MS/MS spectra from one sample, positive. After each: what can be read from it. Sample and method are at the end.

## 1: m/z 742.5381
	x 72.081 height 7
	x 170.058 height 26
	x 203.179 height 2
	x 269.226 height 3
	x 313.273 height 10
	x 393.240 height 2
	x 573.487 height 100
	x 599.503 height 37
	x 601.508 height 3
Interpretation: C41H77NO8P+; most likely C41H76NO8P as [M+H]+. No structure assigned. Estimated probability 0.92. RT 12.5 min.
Peaks:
  72.081 C4H10N+
  170.058 C4H13NO4P+
  313.273 C19H37O3+
  573.487 C37H65O4+
  599.503 C39H67O4+

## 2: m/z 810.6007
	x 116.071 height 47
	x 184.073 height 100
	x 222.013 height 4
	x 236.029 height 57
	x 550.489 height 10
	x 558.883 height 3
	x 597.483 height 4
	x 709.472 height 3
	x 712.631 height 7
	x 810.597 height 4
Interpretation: Lipid: PC 38:4 (C46H84NO8P, [M+H]+). RT 12.5 min.
Peaks:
  116.071 C5H10NO2+
  810.597 C46H85NO8P+ (precursor)

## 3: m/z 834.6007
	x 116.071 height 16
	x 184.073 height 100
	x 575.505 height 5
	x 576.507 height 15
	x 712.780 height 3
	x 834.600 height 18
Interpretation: Lipid: PC 40:6 (C48H84NO8P, [M+H]+). RT 12.6 min.
Peaks:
  116.071 C5H10NO2+
  575.505 C37H67O4+
  834.600 C48H85NO8P+ (precursor)

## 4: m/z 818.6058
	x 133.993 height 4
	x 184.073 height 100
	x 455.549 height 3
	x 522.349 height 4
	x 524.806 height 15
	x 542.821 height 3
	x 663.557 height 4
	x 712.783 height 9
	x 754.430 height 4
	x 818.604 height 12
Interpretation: Level 3: PC O-40:7 | C48H84NO7P | [M+H]+. RT 12.6 min.

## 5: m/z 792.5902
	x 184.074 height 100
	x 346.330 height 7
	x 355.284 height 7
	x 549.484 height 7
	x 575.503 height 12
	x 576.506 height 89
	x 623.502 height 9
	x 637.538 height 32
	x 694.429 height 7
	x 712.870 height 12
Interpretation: Level 3: PC O-38:6 | C46H82NO7P | [M+H]+. Only the total of carbons and double bonds is known. RT 12.6 min.
Peaks:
  355.284 C21H39O4+
  575.503 C37H67O4+

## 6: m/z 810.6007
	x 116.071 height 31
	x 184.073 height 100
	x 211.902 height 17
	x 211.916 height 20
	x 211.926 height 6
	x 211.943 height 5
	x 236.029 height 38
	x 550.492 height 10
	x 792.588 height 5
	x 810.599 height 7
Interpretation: phosphatidylcholine; PC 38:4; C46H84NO8P; [M+H]+. RT 12.6 min.
Peaks:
  116.071 C5H10NO2+
  810.599 C46H85NO8P+ (precursor)

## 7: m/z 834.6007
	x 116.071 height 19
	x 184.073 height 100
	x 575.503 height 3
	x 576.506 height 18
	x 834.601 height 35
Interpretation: PC 40:6, C48H84NO8P, [M+H]+; phosphatidylcholine by its class-specific fragments. RT 12.6 min.
Peaks:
  116.071 C5H10NO2+
  834.601 C48H85NO8P+ (precursor)

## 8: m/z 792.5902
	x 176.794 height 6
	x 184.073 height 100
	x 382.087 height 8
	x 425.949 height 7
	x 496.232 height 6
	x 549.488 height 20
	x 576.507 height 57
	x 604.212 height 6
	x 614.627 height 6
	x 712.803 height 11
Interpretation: Level 3: PC O-38:6 | C46H82NO7P | [M+H]+. RT 12.6 min.
Peaks:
  549.488 C35H65O4+

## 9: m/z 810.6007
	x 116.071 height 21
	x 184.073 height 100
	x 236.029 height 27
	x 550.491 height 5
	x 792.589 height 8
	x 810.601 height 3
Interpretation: [M+H]+ of PC 38:4, C46H84NO8P (rule-based lipid annotation). RT 12.6 min.
Peaks:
  116.071 C5H10NO2+
  792.589 C46H83NO7P+ loss of H2O
  810.601 C46H85NO8P+ (precursor)

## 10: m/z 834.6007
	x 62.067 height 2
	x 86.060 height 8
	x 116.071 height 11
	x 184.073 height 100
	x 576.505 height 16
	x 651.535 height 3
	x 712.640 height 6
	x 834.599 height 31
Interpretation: Lipid: PC 40:6 (C48H84NO8P, [M+H]+). Only the total of carbons and double bonds is known. RT 12.6 min.
Peaks:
  86.060 C4H8NO+
  116.071 C5H10NO2+
  834.599 C48H85NO8P+ (precursor)

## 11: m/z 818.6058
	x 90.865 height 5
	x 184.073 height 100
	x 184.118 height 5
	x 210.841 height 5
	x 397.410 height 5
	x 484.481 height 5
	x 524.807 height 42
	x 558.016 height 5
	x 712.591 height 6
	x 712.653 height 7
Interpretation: ether phosphatidylcholine; PC O-40:7; C48H84NO7P; [M+H]+. RT 12.7 min.

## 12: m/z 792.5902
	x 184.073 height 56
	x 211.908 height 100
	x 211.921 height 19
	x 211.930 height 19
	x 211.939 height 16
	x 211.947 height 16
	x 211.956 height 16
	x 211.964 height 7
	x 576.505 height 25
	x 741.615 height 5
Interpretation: Lipid: PC O-38:6 (C46H82NO7P, [M+H]+). RT 12.7 min.

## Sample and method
Source: Saccharomyces cerevisiae
Mass spectrometer: Q Exactive
Method: LC-MS PRM, Q Exactive HF, C18 reverse phase
Material: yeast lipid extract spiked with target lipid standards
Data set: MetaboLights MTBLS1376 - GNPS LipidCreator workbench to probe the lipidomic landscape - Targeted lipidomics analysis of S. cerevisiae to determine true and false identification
